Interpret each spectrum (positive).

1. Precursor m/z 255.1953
1) '57.0701' '917' <C4H9+>
2) '95.0857' '377'
3) '109.1013' '1183' <C8H13+>
4) '125.0962' '306'
5) '135.0806' '384'
6) '137.0962' '675' <C9H13O+>
7) '139.0755' '1931' <C8H11O2+>
8) '149.1326' '748' <C11H17+>
9) '151.1483' '918' <C11H19+>
10) '167.1432' '579' <C11H19O+>
11) '175.1483' '287'
12) '191.1432' '573' <C13H19O+>
13) '193.1590' '512' <C13H21O+>
14) '195.1382' '10000' <C12H19O2+>
What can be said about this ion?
Ion C15H27O3+, likely [M+H]+ of C15H26O3; structure open. (p = 0.94). Elutes at 17.0 min.

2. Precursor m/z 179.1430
1) '95.0856' '967' <C7H11+>
2) '105.0700' '1035' <C8H9+>
3) '107.0857' '668' <C8H11+>
4) '109.1014' '712' <C8H13+>
5) '119.0857' '4395' <C9H11+>
6) '121.1013' '1884' <C9H13+>
7) '123.0805' '1559' <C8H11O+>
8) '133.1013' '1265' <C10H13+>
9) '137.0963' '2778' <C9H13O+>
10) '148.9353' '858'
11) '151.1119' '677' <C10H15O+>
12) '161.0963' '1107'
13) '161.1326' '2382' <C12H17+>
14) '179.1432' '10000' <precursor>
Annotation?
Ion formula C12H19O+; adduct and structure open. (p = 1.00). Elutes at 16.8 min.

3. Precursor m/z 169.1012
1) '69.0700' '286' <C5H9+>
2) '81.0700' '371' <C6H9+>
3) '91.0544' '252' <C7H7+>
4) '95.0857' '586'
5) '109.0650' '609'
6) '109.1014' '845'
7) '123.0806' '346'
8) '128.0623' '221'
9) '129.0700' '288' <C10H9+>
10) '141.0700' '3303' <C11H9+>
11) '154.0779' '3169' <C12H10+•>
12) '155.0704' '1023'
13) '167.0857' '246'
14) '169.1013' '10000' <precursor>
Which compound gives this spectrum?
Ion formula C13H13+; adduct and structure open. (p = 1.00). Elutes at 17.1 min.

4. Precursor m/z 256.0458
1) '57.0701' '779' <C4H9+>
2) '136.0217' '1447' <C7H6NS+>
3) '181.9730' '10000' <C7H4NOS2+>
4) '196.1416' '552'
5) '199.9836' '1771' <C7H6NO2S2+>
6) '213.9993' '1558' <C8H8NO2S2+>
7) '256.0461' '7173' <precursor>
Identity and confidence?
Ion C11H14NO2S2+, likely [M+H]+ of C11H13NO2S2; structure open. (p = 0.99). Elutes at 17.0 min.
Possible structures for C11H13NO2S2 [M+H]+ (probability): 2-tert-butylsulfonyl-1,3-benzothiazole, CC(C)(C)S(=O)(=O)c1nc2ccccc2s1 (0.06); 2-butylsulfonyl-1,3-benzothiazole, CCCCS(=O)(=O)c1nc2ccccc2s1 (0.05); CCC(C)S(=O)(=O)c1nc2ccccc2s1 (in silico) (0.03); not listed (0.86)

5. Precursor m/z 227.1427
1) '123.0806' '361' <C8H11O+>
2) '129.0700' '381' <C10H9+>
3) '143.0857' '1006' <C11H11+>
4) '157.0650' '498' <C11H9O+>
5) '157.1015' '347' <C12H13+>
6) '167.0341' '437'
7) '171.0807' '1842' <C12H11O+>
8) '171.1169' '347' <C13H15+>
9) '181.1014' '457' <C14H13+>
10) '185.0964' '952' <C13H13O+>
11) '199.1121' '1537' <C14H15O+>
12) '199.1484' '1335' <C15H19+>
13) '209.0963' '307'
14) '227.1432' '10000' <precursor>
Annotation?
Ion formula C16H19O+; adduct and structure open. (p = 1.00). Elutes at 16.3 min.

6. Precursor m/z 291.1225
1) '105.0337' '10000' <C7H5O+>
2) '109.0650' '904' <C7H9O+>
3) '111.0443' '575' <C6H7O2+>
4) '161.0962' '634' <C11H13O+>
5) '173.0599' '5205' <C11H9O2+>
6) '185.0963' '3167' <C13H13O+>
7) '203.1069' '3530' <C13H15O2+>
8) '213.0912' '818' <C14H13O2+>
9) '231.1018' '2125' <C14H15O3+>
10) '241.0862' '646' <C15H13O3+>
11) '245.1173' '2676' <C15H17O3+>
12) '245.1535' '895'
13) '273.1477' '909'
14) '291.1216' '1892' <precursor>
Which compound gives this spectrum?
Ion C16H19O5+, likely [M+H]+ of C16H18O5; structure open. (p = 0.76). Elutes at 15.6 min.

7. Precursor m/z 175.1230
1) '105.0336' '578'
2) '105.0700' '448' <C8H9+>
3) '119.0857' '1058' <C9H11+>
4) '121.0887' '10000' <C8H11N+•>
5) '133.1013' '1089' <C10H13+>
6) '147.0806' '393'
7) '147.1169' '667'
8) '148.1122' '6011' <C10H14N+>
9) '157.1013' '452'
10) '161.0102' '528'
11) '175.1230' '1046' <precursor>
Best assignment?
Ion C11H15N2+, likely [M+H]+ of C11H14N2; structure open. (p = 0.95). Elutes at 16.3 min.

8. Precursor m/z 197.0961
1) '69.0336' '609' <C4H5O+>
2) '95.0857' '249'
3) '119.0857' '421'
4) '137.0963' '476'
5) '141.0700' '1123' <C11H9+>
6) '153.0701' '264' <C12H9+>
7) '154.0778' '679' <C12H10+•>
8) '155.0856' '530' <C12H11+>
9) '169.1013' '3188' <C13H13+>
10) '179.0857' '1680' <C14H11+>
11) '179.1065' '407'
12) '180.0632' '246'
13) '182.0728' '558' <C13H10O+•>
14) '197.0963' '10000' <precursor>
What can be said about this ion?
Ion formula C14H13O+; adduct and structure open. (p = 0.99). Elutes at 17.1 min.

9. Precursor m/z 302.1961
1) '83.0856' '886' <C6H11+>
2) '97.0649' '979' <C6H9O+>
3) '99.0441' '1075' <C5H7O2+>
4) '113.0598' '589' <C6H9O2+>
5) '114.0915' '10000' <C6H12NO+>
6) '125.0960' '872' <C8H13O+>
7) '132.1020' '1274' <C6H14NO2+>
8) '209.7870' '512'
9) '209.7975' '560'
10) '230.1441' '664'
11) '238.1805' '1064' <C14H24NO2+>
12) '256.1313' '573'
13) '256.1908' '6489' <C14H26NO3+>
14) '284.1288' '831'
Best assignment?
Ion C15H28NO5+, likely [M+H]+ of C15H27NO5; structure open. (p = 0.96). Elutes at 15.2 min.
Possible structures for C15H27NO5 [M+H]+ (probability): O=C(O)CCCCCCCC(=O)NCCCCCC(=O)O (in silico) (0.08); 9-[[(1S)-1-carboxy-3-methylbutyl]amino]-9-oxononanoic acid, CC(C)CC(NC(=O)CCCCCCCC(=O)O)C(=O)O (in silico) (0.03); CC(CCCCCC(=O)NCCCCCC(=O)O)C(=O)O (in silico) (0.03); not listed (0.86)

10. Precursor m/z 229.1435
1) '95.0857' '838' <C7H11+>
2) '105.0338' '1003' <C7H5O+>
3) '109.1014' '8550' <C8H13+>
4) '119.0858' '1788' <C9H11+>
5) '137.0963' '10000' <C9H13O+>
6) '157.1014' '750' <C12H13+>
7) '165.0913' '3064' <C10H13O2+>
8) '169.1226' '9541' <C10H17O2+>
9) '179.1070' '1215' <C11H15O2+>
10) '183.1172' '1818'
11) '201.0912' '724'
12) '201.1276' '1056'
13) '211.1121' '1464'
14) '229.1422' '1433' <precursor>
Annotation?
Ion C12H21O4+, likely [M+H]+ of C12H20O4; structure open. (p = 0.95). Elutes at 16.6 min.

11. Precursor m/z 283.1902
1) '95.0856' '3876' <C7H11+>
2) '109.1013' '7724' <C8H13+>
3) '111.0804' '2610' <C7H11O+>
4) '123.0808' '3469' <C8H11O+>
5) '137.0962' '6057' <C9H13O+>
6) '155.1068' '4152' <C9H15O2+>
7) '219.1747' '6230' <C15H23O+>
8) '229.1588' '2883' <C16H21O+>
9) '237.1280' '2909'
10) '237.1850' '4172' <C15H25O2+>
11) '247.1694' '10000' <C16H23O2+>
12) '265.1243' '4607'
13) '265.1575' '3335'
14) '265.1803' '2632' <C16H25O3+>
What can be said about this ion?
Ion formula C16H27O4+; adduct and structure open. (p = 0.99). Elutes at 15.8 min.

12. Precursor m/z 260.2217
1) '57.0702' '418' <C4H9+>
2) '70.0653' '1021' <C4H8N+>
3) '71.0857' '555' <C5H11+>
4) '88.0759' '5264' <C4H10NO+>
5) '112.0759' '1143' <C6H10NO+>
6) '130.0865' '1599' <C6H12NO2+>
7) '148.0970' '10000' <C6H14NO3+>
8) '186.1281' '355'
9) '214.1221' '276'
10) '214.1586' '458'
11) '228.2322' '235'
12) '242.1522' '201'
13) '260.2223' '2517' <precursor>
Best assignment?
Ion C14H30NO3+, likely [M+H]+ of C14H29NO3; structure open. (p = 0.99). Elutes at 15.9 min.

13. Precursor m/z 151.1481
1) '57.0701' '927' <C4H9+>
2) '67.0544' '906' <C5H7+>
3) '69.0700' '589' <C5H9+>
4) '71.0856' '709' <C5H11+>
5) '81.0700' '2515' <C6H9+>
6) '90.9478' '837'
7) '95.0856' '10000' <C7H11+>
8) '104.9634' '4597'
9) '109.1013' '8823' <C8H13+>
10) '118.9791' '1644'
11) '122.9740' '1963'
12) '123.1169' '709' <C9H15+>
13) '136.9897' '1768'
14) '151.1482' '7124' <precursor>
Best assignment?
Ion formula C11H19+; adduct and structure open. (p = 1.00). Elutes at 16.7 min.

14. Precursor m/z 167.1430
1) '83.0857' '1234' <C6H11+>
2) '85.0650' '1691' <C5H9O+>
3) '93.0701' '1819' <C7H9+>
4) '107.0857' '5799' <C8H11+>
5) '109.0650' '1331' <C7H9O+>
6) '109.1013' '1395' <C8H13+>
7) '121.0650' '1810'
8) '121.1013' '5630' <C9H13+>
9) '123.1170' '3345' <C9H15+>
10) '125.0963' '1582' <C8H13O+>
11) '139.1120' '1577' <C9H15O+>
12) '149.0964' '4093'
13) '149.1328' '2399' <C11H17+>
14) '167.1432' '10000' <precursor>
Best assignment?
Ion formula C11H19O+; adduct and structure open. (p = 1.00). Elutes at 15.5 min.

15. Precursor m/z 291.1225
1) '105.0337' '10000' <C7H5O+>
2) '109.0649' '1166' <C7H9O+>
3) '111.0442' '1176' <C6H7O2+>
4) '161.0963' '1636' <C11H13O+>
5) '173.0600' '7524' <C11H9O2+>
6) '185.0964' '1805' <C13H13O+>
7) '203.1069' '7905' <C13H15O2+>
8) '227.1434' '1049'
9) '231.1018' '8892' <C14H15O3+>
10) '231.1380' '1072'
11) '245.1174' '961' <C15H17O3+>
12) '245.1537' '1750'
13) '273.1483' '1611'
14) '291.1218' '3054' <precursor>
Which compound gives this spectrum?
Ion C16H19O5+, likely [M+H]+ of C16H18O5; structure open. (p = 0.75). Elutes at 15.1 min.

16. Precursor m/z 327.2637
1) '109.1014' '7700' <C8H13+>
2) '126.0915' '2583' <C7H12NO+>
3) '137.0963' '1511' <C9H13O+>
4) '150.0916' '1610' <C9H12NO+>
5) '151.0755' '7417' <C9H11O2+>
6) '156.1385' '3928' <C9H18NO+>
7) '168.1021' '1934' <C9H14NO2+>
8) '172.1334' '3633' <C9H18NO2+>
9) '173.1174' '5366' <C9H17O3+>
10) '185.1287' '10000' <C9H17N2O2+>
11) '275.2006' '2710'
12) '292.2272' '3330' <C18H30NO2+>
13) '309.2537' '7310' <C18H33N2O2+>
14) '327.2645' '1561' <precursor>
What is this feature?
Ion C18H35N2O3+, likely [M+H]+ of C18H34N2O3; structure open. (p = 0.95). Elutes at 15.3 min.

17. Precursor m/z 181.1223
1) '93.0700' '265' <C7H9+>
2) '95.0857' '367' <C7H11+>
3) '107.0857' '693' <C8H11+>
4) '121.0650' '312' <C8H9O+>
5) '121.1013' '906' <C9H13+>
6) '123.0806' '284' <C8H11O+>
7) '135.0806' '215'
8) '135.1170' '1362' <C10H15+>
9) '139.0755' '369' <C8H11O2+>
10) '145.1014' '282' <C11H13+>
11) '149.0236' '713'
12) '163.0392' '418'
13) '163.1119' '1420' <C11H15O+>
14) '181.1225' '10000' <precursor>
Annotation?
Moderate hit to Dihydroactinidiolide, CC1(C)CCCC2(C)OC(=O)C=C12; C11H16O2 as [M+H]+. The formula is firmer than the structure. Elutes at 15.8 min.

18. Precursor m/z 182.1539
1) '69.0700' '88' <C5H9+>
2) '81.0699' '55'
3) '83.0857' '51'
4) '96.0810' '112' <C6H10N+>
5) '100.1123' '115' <C6H14N+>
6) '108.0890' '113'
7) '114.0915' '1926' <C6H12NO+>
8) '122.1046' '155'
9) '124.0840' '66'
10) '136.1204' '77'
11) '150.0269' '164'
12) '164.0426' '78'
13) '164.1153' '82'
14) '182.1543' '10000' <precursor>
What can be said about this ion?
Ion C11H20NO+, likely [M+H]+ of C11H19NO; structure open. (p = 0.93). Elutes at 16.4 min.
Possible structures for C11H19NO [M+H]+ (probability): 1-cyclopentylazepan-2-one, O=C1CCCCCN1C1CCCC1 (0.10); N-cyclopentylcyclopentanecarboxamide, O=C(NC1CCCC1)C1CCCC1 (0.05); not listed (0.85)

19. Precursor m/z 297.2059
1) '95.0858' '4851' <C7H11+>
2) '109.1014' '4299' <C8H13+>
3) '121.1015' '4771' <C9H13+>
4) '123.0807' '4946' <C8H11O+>
5) '135.1170' '4534' <C10H15+>
6) '145.1014' '5923' <C11H13+>
7) '161.1327' '5732' <C12H17+>
8) '173.1329' '4049'
9) '175.1485' '10000' <C13H19+>
10) '251.1444' '7572'
11) '251.1790' '6196'
12) '255.1381' '4054'
13) '279.1398' '6263'
14) '279.1949' '4554' <C17H27O3+>
Which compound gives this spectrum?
Ion formula C17H29O4+; adduct and structure open. (p = 0.92). Elutes at 16.1 min.

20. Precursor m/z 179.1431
1) '95.0857' '1227' <C7H11+>
2) '105.0700' '538' <C8H9+>
3) '107.0857' '770' <C8H11+>
4) '109.1013' '990' <C8H13+>
5) '119.0857' '1302' <C9H11+>
6) '121.0650' '590' <C8H9O+>
7) '121.1013' '2783' <C9H13+>
8) '123.0806' '1141' <C8H11O+>
9) '133.1013' '1501' <C10H13+>
10) '137.0963' '4062' <C9H13O+>
11) '151.1119' '988' <C10H15O+>
12) '161.0962' '1166'
13) '161.1326' '2194' <C12H17+>
14) '179.1432' '10000' <precursor>
What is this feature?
Ion formula C12H19O+; adduct and structure open. (p = 1.00). Elutes at 15.9 min.

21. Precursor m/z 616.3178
1) '71.0493' '275'
2) '75.0442' '387'
3) '81.0336' '1334' <C5H5O+>
4) '95.0493' '793' <C6H7O+>
5) '97.0286' '580' <C5H5O2+>
6) '99.0442' '2034' <C5H7O2+>
7) '109.0286' '365'
8) '111.0442' '932' <C6H7O2+>
9) '113.0598' '680' <C6H9O2+>
10) '125.0599' '522' <C7H9O2+>
11) '127.0755' '869' <C7H11O2+>
12) '141.0548' '1036' <C7H9O3+>
13) '155.0704' '10000' <C8H11O3+>
14) '173.0811' '2373' <C8H13O4+>
What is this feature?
Ion C26H50NO15+, likely [M+NH4]+ of C26H46O15; structure open. (p = 0.90). Elutes at 14.8 min.

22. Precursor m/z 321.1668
1) '123.0805' '253' <C8H11O+>
2) '215.1431' '244' <C15H19O+>
3) '233.1513' '5386' <C13H22NaO2+>
4) '243.1381' '233' <C16H19O2+>
5) '257.1171' '195'
6) '257.1534' '471'
7) '259.1668' '1519' <C15H24NaO2+>
8) '261.1484' '303' <C16H21O3+>
9) '275.1269' '306' <C14H20NaO4+>
10) '275.1621' '1659' <C15H24NaO3+>
11) '285.1483' '218'
12) '303.1244' '265'
13) '303.1570' '1986' <C16H24NaO4+>
14) '321.1673' '10000' <precursor>
Identity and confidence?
Ion C16H26NaO5+, likely [M+Na]+ of C16H26O5; structure open. (p = 0.95). Elutes at 15.0 min.
Possible structures for C16H26O5 [M+Na]+ (probability): CC1CCC2(C)C(C)C(O)OC3OC4(C)CCC1C32OO4 (0.13); CC1CCC2C(C)C(O)OC3OC4(C)CCC1C32COO4 (0.07); CC1CCC2C(C)C(O)OC3OC4(C)CCCC1C32OO4 (0.03); not listed (0.77)

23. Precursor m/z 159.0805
1) '72.0445' '78'
2) '91.0543' '304' <C7H7+>
3) '105.0700' '193' <C8H9+>
4) '115.0544' '73'
5) '117.0700' '1065' <C9H9+>
6) '119.0857' '93'
7) '129.0698' '113'
8) '131.0493' '141'
9) '131.0857' '3535' <C10H11+>
10) '141.0700' '485' <C11H9+>
11) '144.0571' '400' <C10H8O+•>
12) '144.0935' '463'
13) '157.1012' '104'
14) '159.0807' '10000' <precursor>
Which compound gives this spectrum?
Ion formula C11H11O+; adduct and structure open. (p = 0.99). Elutes at 15.9 min.

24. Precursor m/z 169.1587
1) '67.0544' '909' <C5H7+>
2) '69.0700' '475' <C5H9+>
3) '81.0700' '500' <C6H9+>
4) '95.0857' '1683' <C7H11+>
5) '109.0651' '266'
6) '109.1014' '10000' <C8H13+>
7) '111.1170' '208'
8) '123.0806' '247'
9) '137.0963' '1382'
10) '151.1483' '401' <C11H19+>
What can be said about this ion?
Ion C11H21O+, likely [M+H]+ of C11H20O; structure open. (p = 0.95). Elutes at 16.8 min.
Possible structures for C11H20O [M+H]+ (probability): undec-8-en-2-one, CCC=CCCCCCC(C)=O (0.28); 6,8-dimethylnon-5-en-2-one, CC(=O)CCC=C(C)CC(C)C (0.16); 9-methyldec-8-en-2-one, CC(=O)CCCCCC=C(C)C (0.11); 4,8-dimethylnon-7-en-2-one, CC(=O)CC(C)CCC=C(C)C (0.06); 6-methyldec-8-en-2-one, CC=CCC(C)CCCC(C)=O (0.06); not listed (0.33)

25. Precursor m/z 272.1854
1) '86.0602' '2649' <C4H8NO+>
2) '88.0759' '5244' <C4H10NO+>
3) '121.1013' '762' <C9H13+>
4) '139.1118' '218'
5) '149.0964' '209'
6) '226.1803' '1296' <C13H24NO2+>
7) '254.1752' '10000' <C14H24NO3+>
What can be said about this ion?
Ion C14H26NO4+, likely [M+H]+ of C14H25NO4; structure open. Likely class: Fatty Acyls. (p = 0.97). Elutes at 15.3 min.
Possible structures for C14H25NO4 [M+H]+ (probability): O=C(O)CCCCCCCCC(=O)N1CCOCC1 (in silico) (0.16); not listed (0.84)

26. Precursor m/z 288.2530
1) '69.0700' '407' <C5H9+>
2) '83.0857' '293'
3) '87.0442' '359'
4) '105.0700' '255'
5) '133.0651' '837'
6) '142.1593' '10000' <C9H20N+>
7) '143.0704' '247'
8) '145.1012' '258'
9) '147.1171' '491' <C11H15+>
10) '187.0755' '246'
11) '203.0706' '627'
12) '228.2322' '329'
13) '270.1588' '318'
14) '288.2531' '855' <precursor>
What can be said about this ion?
Ion formula C16H34NO3+; adduct and structure open. (p = 0.99). Elutes at 16.3 min.

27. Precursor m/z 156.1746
1) '55.0545' '1453' <C4H7+>
2) '57.0701' '403' <C4H9+>
3) '58.0654' '137' <C3H8N+>
4) '69.0700' '1586' <C5H9+>
5) '71.0857' '240' <C5H11+>
6) '83.0856' '2783' <C6H11+>
7) '95.0491' '96'
8) '96.0526' '131'
9) '97.1013' '1261' <C7H13+>
10) '109.9671' '133'
11) '119.0730' '97'
12) '128.0789' '112'
13) '141.0703' '245'
14) '156.1749' '10000' <precursor>
What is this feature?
Ion formula C10H22N+; adduct and structure open. (p = 1.00). Elutes at 17.1 min.

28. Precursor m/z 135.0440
1) '67.0544' '313'
2) '79.0544' '3394' <C6H7+>
3) '89.0759' '260'
4) '91.0544' '599' <C7H7+>
5) '93.0701' '1743'
6) '95.0493' '609'
7) '105.0702' '312'
8) '107.0493' '2378' <C7H7O+>
9) '107.0857' '2607'
10) '117.0699' '209'
11) '119.0857' '474'
12) '123.0443' '561'
13) '125.0599' '870'
14) '135.0443' '10000' <precursor>
What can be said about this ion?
Ion formula C8H7O2+; adduct and structure open. (p = 1.00). Elutes at 17.0 min.

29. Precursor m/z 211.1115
1) '105.0336' '261' <C7H5O+>
2) '141.0700' '363' <C11H9+>
3) '151.1120' '285'
4) '155.0705' '746'
5) '155.0856' '781' <C12H11+>
6) '167.0857' '744' <C13H11+>
7) '168.0936' '326' <C13H12+•>
8) '169.1013' '355' <C13H13+>
9) '178.0780' '264' <C14H10+•>
10) '183.0807' '312' <C13H11O+>
11) '183.1170' '2084' <C14H15+>
12) '193.1014' '1508' <C15H13+>
13) '196.0885' '866' <C14H12O+•>
14) '211.1119' '10000' <precursor>
What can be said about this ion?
Ion formula C15H15O+; adduct and structure open. (p = 1.00). Elutes at 15.9 min.

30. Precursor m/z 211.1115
1) '105.0336' '287' <C7H5O+>
2) '133.0285' '363'
3) '141.0699' '355' <C11H9+>
4) '151.1119' '255'
5) '155.0856' '850' <C12H11+>
6) '167.0857' '811' <C13H11+>
7) '168.0934' '290' <C13H12+•>
8) '169.1013' '396' <C13H13+>
9) '178.0777' '262' <C14H10+•>
10) '183.0806' '299' <C13H11O+>
11) '183.1170' '2048' <C14H15+>
12) '193.1014' '1415' <C15H13+>
13) '196.0885' '839' <C14H12O+•>
14) '211.1118' '10000' <precursor>
Identity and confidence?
Ion formula C15H15O+; adduct and structure open. (p = 1.00). Elutes at 16.2 min.

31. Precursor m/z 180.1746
1) '67.0544' '456' <C5H7+>
2) '81.0700' '372' <C6H9+>
3) '84.0809' '174' <C5H10N+>
4) '93.0700' '217' <C7H9+>
5) '95.0857' '362' <C7H11+>
6) '96.0810' '252' <C6H10N+>
7) '97.1015' '202' <C7H13+>
8) '107.0857' '458' <C8H11+>
9) '110.0966' '198' <C7H12N+>
10) '121.1012' '413' <C9H13+>
11) '124.1124' '206' <C8H14N+>
12) '135.1169' '188' <C10H15+>
13) '163.1483' '576' <C12H19+>
14) '180.1749' '10000' <precursor>
What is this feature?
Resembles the [M+H-2H2O]+ spectrum of 12-Hydroxy lauric acid (O=C(O)CCCCCCCCCCCO, m/z 181.1587); the precursor differs by +HN -O. Ion formula C12H22N+. Probably O replaced by NH (such as acid to amide); the site is not known. The formula is firmer than the structure. Elutes at 17.0 min.

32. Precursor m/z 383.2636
1) '57.0337' '8442' <C3H5O+>
2) '59.0494' '10000' <C3H7O+>
3) '69.0700' '770' <C5H9+>
4) '73.0285' '3052' <C3H5O2+>
5) '73.0648' '742' <C4H9O+>
6) '75.0441' '7026' <C3H7O2+>
7) '89.0598' '2947' <C4H9O2+>
8) '97.0649' '1669' <C6H9O+>
9) '99.0806' '1494' <C6H11O+>
10) '113.0598' '1654' <C6H9O2+>
11) '115.0755' '4832' <C6H11O2+>
12) '117.0911' '1667' <C6H13O2+>
13) '133.0860' '6572' <C6H13O3+>
14) '173.1175' '1271' <C9H17O3+>
Best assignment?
Ion C18H39O8+, likely [M+H]+ of C18H38O8; structure open. (p = 0.84). Elutes at 14.7 min.

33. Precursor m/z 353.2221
1) '86.0601' '654' <C4H8NO+>
2) '98.0602' '3896' <C5H8NO+>
3) '112.0758' '682' <C6H10NO+>
4) '124.0759' '2152' <C7H10NO+>
5) '126.0915' '2632' <C7H12NO+>
6) '131.0857' '5234' <C10H11+>
7) '138.0915' '5586' <C8H12NO+>
8) '140.1071' '543' <C8H14NO+>
9) '183.1171' '2886' <C14H15+>
10) '185.1325' '454' <C14H17+>
11) '223.1441' '644' <C12H19N2O2+>
12) '268.1697' '5269' <C18H22NO+>
13) '270.1853' '1503' <C18H24NO+>
14) '353.2229' '10000' <precursor>
What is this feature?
Ion formula C22H29N2O2+; adduct and structure open. (p = 0.99). Elutes at 16.8 min.

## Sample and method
MS platform: Q Exactive HF
This injection: material: river surface water; setting: river, Luxembourg monitoring; extract: solid-phase extraction (HLB disk), acetonitrile/water 10:90; method: LC-HRMS Q Exactive HF, positive mode
Dataset: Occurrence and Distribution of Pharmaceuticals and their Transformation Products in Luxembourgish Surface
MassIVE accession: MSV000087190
